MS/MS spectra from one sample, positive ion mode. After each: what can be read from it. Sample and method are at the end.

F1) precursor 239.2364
+++ (over 30%) | 85.1002 [C6H13+],95.0862 [C7H11+],97.1007 [C7H13+],123.1170 [C9H15+],239.2395
++ (10 to 30%) | 81.0705 [C6H9+],83.0852 [C6H11+],99.1170 [C7H15+],109.1001 [C8H13+],111.1189,113.1297,179.1786 [C13H23+],221.2237
+ (up to 10%) | 79.0571,96.0861,117.0925,125.0973,128.1227,139.1492 [C10H19+],151.1611,189.1629,221.1984
Annotation?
Ion formula C16H31O+; adduct and structure open. Likely class: Fatty Acyls. RT 7.7 min.

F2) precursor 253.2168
+++ (over 30%) | 217.1947 [C16H25+],235.2064 [C16H27O+]
++ (10 to 30%) | 91.0562,95.0848 [C7H11+],97.0690,97.1097,107.0890,137.1373,175.1496,184.1460,218.1995,236.2078,253.2167 [C16H29O2+ precursor]
+ (up to 10%) | 85.0996,109.0616,115.0764,119.0904,139.1360,147.1136,155.0618,177.1632 [C13H21+],193.1844,207.1445
What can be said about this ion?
C16H29O2+; most likely C16H28O2 as [M+H]+. No structure assigned. RT 6.8 min.
Structure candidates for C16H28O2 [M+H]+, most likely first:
- 12-pentyl-1-oxacyclododec-7-en-2-one, CCCCCC1CCCC=CCCCCC(=O)O1 38%
- 5-hexyl-2-pentyl-2,3-dihydropyran-6-one, CCCCCCC1=CCC(CCCCC)OC1=O 6%
- 5-[3-(2,4-diethylcyclopentyl)propyl]oxolan-2-one, CCC1CC(CC)C(CCCC2CCC(=O)O2)C1 6%
- none of these 50%

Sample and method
Organism or sample type: Homo sapiens
Mass spectrometer: maXis
Preparation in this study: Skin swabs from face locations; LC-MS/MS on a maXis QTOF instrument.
Run details: treatment: Colgate facial cleanser; time: day 14, 0 hours after use; material: facial skin swab
Dataset: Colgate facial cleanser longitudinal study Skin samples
